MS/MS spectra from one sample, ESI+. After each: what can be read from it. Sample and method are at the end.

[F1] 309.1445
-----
309.145/100 = precursor
291.134/29 = C15H19N2O4+
291.098/26
123.079/9
263.139/9 = C14H19N2O3+
292.118/8 = C15H18NO5+
277.119/7 = C14H17N2O4+
273.122/6
247.144/6 = C14H19N2O2+
220.097/6 = C12H14NO3+
175.075/5 = C11H11O2+
246.076/5 = C13H12NO4+
264.088/5 = C13H14NO5+
292.082/4
162.091/4 = C10H12NO+
192.102/4 = C11H14NO2+
246.113/4 = C14H16NO3+
113.035/4 = C4H5N2O2+
122.071/4
292.155/4
218.081/4 = C12H12NO3+
190.087/3 = C11H12NO2+
249.087/3 = C12H13N2O4+
291.171/3
264.124/3 = C14H18NO4+
248.092/3 = C13H14NO4+
249.123/3 = C13H17N2O3+
231.113/3 = C13H15N2O2+
-----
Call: Ion formula C15H21N2O5+; adduct and structure open. Estimated probability 0.99. Retention 180 s.

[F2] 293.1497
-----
293.151/100 = precursor
275.139/12 = C15H19N2O3+
275.105/8
261.124/6 = C14H17N2O3+
276.124/3
248.128/3 = C14H18NO3+
252.123/3 = C13H18NO4+
122.060/3 = C7H8NO+
136.076/3 = C8H10NO+
233.129/3 = C13H17N2O2+
247.145/2
233.092/2 = C12H13N2O3+
243.113/2 = C14H15N2O2+
217.097/2 = C12H13N2O2+
206.106/2 = C11H14N2O2+•
124.076/2 = C7H10NO+
187.112/2 = C13H15O+
257.127/2
229.123/2
261.088/2
150.091/2 = C9H12NO+
249.161/2 = C14H21N2O2+
159.117/2 = C12H15+
204.138/2 = C13H18NO+
216.102/2 = C13H14NO2+
188.107/2 = C12H14NO+
232.097/2 = C13H14NO3+
201.090/1
-----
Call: Ion formula C15H21N2O4+; adduct and structure open. Estimated probability 0.99. Retention 193 s.

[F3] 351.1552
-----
351.156/100 = precursor
319.129/28 = C16H19N2O5+
333.144/27 = C17H21N2O5+
301.118/11 = C16H17N2O4+
291.134/10 = C15H19N2O4+
305.148/8
315.128/8
334.125/7
273.117/7
287.132/6
333.103/6
277.115/6
310.130/6
259.103/5
173.096/5 = C12H13O+
319.093/5
287.097/4
333.180/4
217.123/4 = C14H17O2+
145.101/4 = C11H13+
175.075/4 = C11H11O2+
199.112/4 = C14H15O+
185.096/4 = C13H13O+
159.080/4 = C11H11O+
124.076/4 = C7H10NO+
306.134/4 = C16H20NO5+
245.080/4
241.123/4 = C16H17O2+
-----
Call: Ion formula C17H23N2O6+; adduct and structure open. Estimated probability 0.98. Retention 208 s.

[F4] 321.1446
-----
321.146/100 = precursor
289.118/19 = C15H17N2O4+
303.135/18 = C16H19N2O4+
271.108/18 = C15H15N2O3+
243.114/15 = C14H15N2O2+
277.155/7 = C15H21N2O3+
261.123/6 = C14H17N2O3+
275.136/5
124.076/3 = C7H10NO+
280.120/3
257.119/3
289.083/3
275.098/3
303.170/3
304.119/2 = C16H18NO5+
215.106/2 = C14H15O2+
83.049/2 = C5H7O+
276.123/2 = C15H18NO4+
189.091/2 = C12H13O2+
247.117/2
143.086/2 = C11H11+
303.098/2
173.096/2 = C12H13O+
157.101/2 = C12H13+
109.065/2 = C7H9O+
159.081/2 = C11H11O+
245.131/2
289.151/2
-----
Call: Ion formula C16H21N2O5+; adduct and structure open. Estimated probability 1.00. Retention 208 s.

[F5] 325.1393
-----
325.140/100 = precursor
307.129/60 = C15H19N2O5+
279.133/22 = C14H19N2O4+
308.114/20 = C15H18NO6+
293.114/17 = C14H17N2O5+
262.107/14 = C14H16NO4+
261.121/12
289.113/12
280.118/12 = C14H18NO5+
124.076/10 = C7H10NO+
265.118/10 = C13H17N2O4+
307.167/10
290.102/9 = C15H16NO5+
218.118/9 = C13H16NO2+
173.096/7 = C12H13O+
307.091/7
263.138/7 = C14H19N2O3+
235.144/7 = C13H19N2O2+
187.075/7 = C12H11O2+
275.103/7 = C14H15N2O4+
138.091/7 = C8H12NO+
189.091/7 = C12H13O2+
159.080/6 = C11H11O+
110.060/6 = C6H8NO+
175.112/6 = C12H15O+
150.055/6 = C8H8NO2+
234.113/6 = C13H16NO3+
119.086/6 = C9H11+
-----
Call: Ion formula C15H21N2O6+; adduct and structure open. Estimated probability 0.99. Retention 178 s.

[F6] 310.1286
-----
310.128/100 = precursor
292.119/59 = C15H18NO5+
278.099/40
264.121/29
292.191/26
292.156/25
269.101/24 = C13H17O6+
88.039/21 = C3H6NO2+
246.111/20
232.096/20 = C13H14NO3+
250.107/20 = C13H16NO4+
260.092/18 = C14H14NO4+
250.144/16
274.144/15
138.092/15 = C8H12NO+
218.081/14 = C12H12NO3+
165.091/14 = C10H13O2+
190.086/14 = C11H12NO2+
274.109/13
204.102/12 = C12H14NO2+
220.134/12 = C13H18NO2+
246.077/12 = C13H12NO4+
292.083/12
119.086/12 = C9H11+
147.080/11 = C10H11O+
161.096/10 = C11H13O+
191.107/10 = C12H15O2+
232.062/10
-----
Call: Ion formula C15H20NO6+; adduct and structure open. Estimated probability 1.00. Retention 208 s.

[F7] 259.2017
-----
259.202/100 = precursor
100.112/91 = C6H14N+
209.165/23 = C12H21N2O+
227.175/10 = C12H23N2O2+
117.139/8 = C6H17N2+
111.044/8 = C6H7O2+
210.149/5 = C12H20NO2+
83.086/4 = C6H11+
156.066/4
241.098/4
199.133/4 = C11H19O3+
115.075/4
129.055/3
139.076/3
181.050/3
-----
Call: C13H27N2O3+; most likely C13H26N2O3 as [M+H]+. No structure assigned. Likely class: Fatty Acyls. Estimated probability 0.96. Retention 198 s.
Chance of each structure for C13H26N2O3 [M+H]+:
- 0.45 methyl 6-(6-aminohexylamino)-6-oxohexanoate, COC(=O)CCCCC(=O)NCCCCCCN
- 0.18 7-(6-aminohexylamino)-7-oxoheptanoic acid, NCCCCCCNC(=O)CCCCCC(=O)O
- 0.37 not listed

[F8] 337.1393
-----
337.139/100 = precursor
287.103/48 = C15H15N2O4+
305.113/44 = C15H17N2O5+
319.128/26
277.117/11
319.165/10
259.111/8
291.132/8
320.114/8
273.117/6
292.118/6 = C15H18NO5+
275.139/6 = C15H19N2O3+
301.113/5
305.149/5
227.107/5 = C15H15O2+
255.102/4
159.117/4 = C12H15+
213.091/4 = C14H13O2+
157.101/4 = C12H13+
263.100/4
293.149/4 = C15H21N2O4+
246.112/4 = C14H16NO3+
260.092/4 = C14H14NO4+
205.122/4 = C13H17O2+
199.112/4 = C14H15O+
189.092/4 = C12H13O2+
274.108/4 = C15H16NO4+
147.080/4 = C10H11O+
-----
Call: Ion formula C16H21N2O6+; adduct and structure open. Estimated probability 0.95. Retention 199 s.

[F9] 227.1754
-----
100.112/100 = C6H14N+
227.176/43 = precursor
209.165/31 = C12H21N2O+
83.086/4 = C6H11+
-----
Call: Ion formula C12H23N2O2+; adduct and structure open. Estimated probability 1.00. Retention 193 s.

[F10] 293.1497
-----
293.151/100 = precursor
275.139/15 = C15H19N2O3+
261.124/7 = C14H17N2O3+
275.103/4
233.130/3
248.128/3 = C14H18NO3+
247.146/3
261.088/3
243.114/3 = C14H15N2O2+
276.124/3 = C15H18NO4+
252.122/3
247.106/2
124.076/2 = C7H10NO+
138.092/2 = C8H12NO+
257.127/2
249.161/2
159.117/2 = C12H15+
234.113/1 = C13H16NO3+
232.133/1 = C14H18NO2+
145.102/1 = C11H13+
244.097/1 = C14H14NO3+
159.081/1 = C11H11O+
219.115/1
187.111/1 = C13H15O+
201.091/1 = C13H13O2+
161.096/1 = C11H13O+
176.107/1 = C11H14NO+
276.089/1
-----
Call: Ion formula C15H21N2O4+; adduct and structure open. Estimated probability 0.99. Retention 200 s.
Chance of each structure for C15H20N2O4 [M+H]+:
- 0.06 Epiderstatin, CC1CC(C)C(O)=NC1=CC(=O)CC1CC(=O)N=C(O)C1
- 0.06 Bripiodionen, CC(C)C1OC(=C2C(=O)C(CC(N)=O)N=C2O)C=CC1C
- 0.88 not listed

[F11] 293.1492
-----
293.151/100 = precursor
275.139/31 = C15H19N2O3+
276.123/9 = C15H18NO4+
258.113/8 = C15H16NO3+
261.124/6 = C14H17N2O3+
138.092/6 = C8H12NO+
150.092/6 = C9H12NO+
261.089/4
230.118/4 = C14H16NO2+
138.055/4 = C7H8NO2+
247.147/4
275.103/4
248.128/4 = C14H18NO3+
233.131/4
202.124/3 = C13H16NO+
252.123/3 = C13H18NO4+
229.134/2 = C14H17N2O+
124.076/2 = C7H10NO+
243.113/2 = C14H15N2O2+
187.112/2 = C13H15O+
249.161/2 = C14H21N2O2+
159.117/2 = C12H15+
233.091/2 = C12H13N2O3+
176.107/2 = C11H14NO+
95.050/2 = C6H7O+
201.091/2 = C13H13O2+
249.124/2 = C13H17N2O3+
206.118/2 = C12H16NO2+
-----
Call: Ion formula C15H21N2O4+; adduct and structure open. Possibly formed in the source. Estimated probability 1.00. Retention 206 s.

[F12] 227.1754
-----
100.112/100 = C6H14N+
227.175/42 = precursor
209.165/29 = C12H21N2O+
83.086/4 = C6H11+
-----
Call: Ion formula C12H23N2O2+; adduct and structure open. Estimated probability 1.00. Retention 205 s.

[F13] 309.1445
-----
309.145/100 = precursor
291.134/38 = C15H19N2O4+
291.097/29
277.118/16 = C14H17N2O4+
273.122/11
246.112/10 = C14H16NO3+
138.091/9 = C8H12NO+
292.118/9 = C15H18NO5+
231.116/9
264.123/7 = C14H18NO4+
245.091/7 = C13H13N2O3+
259.108/6 = C14H15N2O3+
245.132/6
249.126/6
263.138/6
203.105/5
175.112/5 = C12H15O+
291.169/4
221.129/4 = C12H17N2O2+
274.107/4 = C15H16NO4+
176.070/4 = C10H10NO2+
268.119/4 = C13H18NO5+
124.076/4 = C7H10NO+
176.107/3 = C11H14NO+
153.055/3 = C8H9O3+
189.092/3 = C12H13O2+
174.091/3 = C11H12NO+
123.080/3 = C8H11O+
-----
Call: Ion formula C15H21N2O5+; adduct and structure open. Estimated probability 0.99. Retention 198 s.

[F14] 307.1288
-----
307.129/100 = precursor
289.118/27 = C15H17N2O4+
275.103/17 = C14H15N2O4+
289.155/16
261.122/12
247.111/9
104.026/8 = C7H4O+•
266.140/8
275.139/7
290.102/7 = C15H16NO5+
257.093/6 = C14H13N2O3+
245.128/6 = C14H17N2O2+
173.096/6 = C12H13O+
266.104/5
262.108/5 = C14H16NO4+
201.091/5 = C13H13O2+
244.096/4 = C14H14NO3+
175.112/4 = C12H15O+
215.106/4 = C14H15O2+
263.139/4 = C14H19N2O3+
124.076/4 = C7H10NO+
188.107/4 = C12H14NO+
290.135/4
272.093/4 = C15H14NO4+
216.102/4 = C13H14NO2+
201.127/4 = C14H17O+
248.093/4
218.119/4
-----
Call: Ion formula C15H19N2O5+; adduct and structure open. Estimated probability 0.99. Retention 194 s.

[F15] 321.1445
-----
321.145/100 = precursor
289.118/22 = C15H17N2O4+
303.133/21 = C16H19N2O4+
261.124/16 = C14H17N2O3+
289.082/12
275.138/5
303.096/5
243.114/5
245.129/5 = C14H17N2O2+
303.171/5
304.119/4
277.155/4 = C15H21N2O3+
180.066/3 = C9H10NO3+
275.098/3
280.119/3
285.120/3
162.055/3 = C9H8NO2+
201.090/3
271.107/3
173.096/2 = C12H13O+
257.128/2
187.111/2 = C13H15O+
276.128/2
271.072/2
105.070/2 = C8H9+
259.147/2
289.151/2
171.117/2 = C13H15+
-----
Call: Ion formula C16H21N2O5+; adduct and structure open. Estimated probability 0.96. Retention 192 s.

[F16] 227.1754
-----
100.112/100 = C6H14N+
227.175/41 = precursor
209.165/31 = C12H21N2O+
83.086/4 = C6H11+
-----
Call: Ion formula C12H23N2O2+; adduct and structure open. Estimated probability 1.00. Retention 187 s.

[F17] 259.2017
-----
259.202/100 = precursor
100.112/90 = C6H14N+
209.165/21 = C12H21N2O+
227.175/10 = C12H23N2O2+
117.139/8 = C6H17N2+
111.044/8 = C6H7O2+
210.149/6 = C12H20NO2+
83.086/4 = C6H11+
115.075/3
-----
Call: C13H27N2O3+; most likely C13H26N2O3 as [M+H]+. No structure assigned. Likely class: Fatty Acyls. Estimated probability 0.99. Retention 192 s.
Chance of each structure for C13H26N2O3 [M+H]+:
- 0.45 methyl 6-(6-aminohexylamino)-6-oxohexanoate, COC(=O)CCCCC(=O)NCCCCCCN
- 0.18 7-(6-aminohexylamino)-7-oxoheptanoic acid, NCCCCCCNC(=O)CCCCCC(=O)O
- 0.37 not listed

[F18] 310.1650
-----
310.165/100 = precursor
88.039/21 = C3H6NO2+
250.144/13 = C14H20NO3+
192.102/10 = C11H14NO2+
278.101/8
252.123/7 = C13H18NO4+
292.119/7
165.091/6 = C10H13O2+
149.096/6 = C10H13O+
292.161/6
264.123/5 = C14H18NO4+
191.107/5 = C12H15O2+
208.133/4 = C12H18NO2+
160.076/3 = C10H10NO+
190.122/3 = C12H16NO+
132.081/3 = C9H10N+
274.109/3
232.096/3
246.112/3 = C14H16NO3+
218.117/3 = C13H16NO2+
260.092/2
232.134/2 = C14H18NO2+
292.082/2
223.134/2
204.102/2 = C12H14NO2+
176.107/2 = C11H14NO+
250.108/2 = C13H16NO4+
80.050/2 = C5H6N+
-----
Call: Ion formula C16H24NO5+; adduct and structure open. Estimated probability 1.00. Retention 201 s.

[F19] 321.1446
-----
321.146/100 = precursor
303.134/22 = C16H19N2O4+
259.144/11 = C15H19N2O2+
289.120/4
285.122/4
152.144/4 = C10H18N+
303.097/4
262.216/3
275.140/3 = C15H19N2O3+
261.125/3
280.117/3
289.082/3
277.155/2 = C15H21N2O3+
271.072/2
243.113/2 = C14H15N2O2+
303.169/2
257.123/2
229.123/1 = C15H17O2+
136.076/1 = C8H10NO+
285.088/1
187.075/1 = C12H11O2+
304.119/1 = C16H18NO5+
271.107/1 = C15H15N2O3+
95.049/1 = C6H7O+
293.149/1 = C15H21N2O4+
111.044/1 = C6H7O2+
173.096/1 = C12H13O+
260.128/1 = C15H18NO3+
-----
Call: Ion formula C16H21N2O5+; adduct and structure open. Estimated probability 1.00. Retention 186 s.

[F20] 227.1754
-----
100.112/100 = C6H14N+
227.175/42 = precursor
209.165/30 = C12H21N2O+
83.086/4 = C6H11+
-----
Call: Ion formula C12H23N2O2+; adduct and structure open. Estimated probability 1.00. Retention 180 s.

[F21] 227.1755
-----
100.112/100 = C6H14N+
227.175/44 = precursor
209.165/30 = C12H21N2O+
83.086/4 = C6H11+
-----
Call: Ion formula C12H23N2O2+; adduct and structure open. Estimated probability 1.00. Retention 199 s.

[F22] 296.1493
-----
296.150/100 = precursor
250.144/34 = C14H20NO3+
165.091/20 = C10H13O2+
149.096/19 = C10H13O+
208.133/14 = C12H18NO2+
238.108/14 = C12H16NO4+
191.107/12 = C12H15O2+
192.102/11 = C11H14NO2+
132.081/6 = C9H10N+
178.086/5 = C10H12NO2+
105.070/5 = C8H9+
223.133/4 = C13H19O3+
190.122/4 = C12H16NO+
160.076/4 = C10H10NO+
254.139/4 = C13H20NO4+
133.065/3 = C9H9O+
278.140/3
107.086/3 = C8H11+
176.107/3 = C11H14NO+
99.044/3 = C5H7O2+
251.147/3
278.102/3
232.132/3
218.118/2 = C13H16NO2+
206.081/2 = C11H12NO3+
80.050/2 = C5H6N+
222.113/2 = C12H16NO3+
131.086/2 = C10H11+
-----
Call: C15H22NO5+; most likely C15H21NO5 as [M+H]+. No structure assigned. Estimated probability 0.90. Retention 192 s.

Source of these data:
Source given for the study: environmental samples
Mass spectrometer: Q Exactive
Sample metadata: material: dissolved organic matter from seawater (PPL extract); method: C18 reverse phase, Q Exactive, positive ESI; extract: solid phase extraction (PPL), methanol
Study: Lab ETNP 2017 and 2018
Keywords: DOM, marine metabolomes
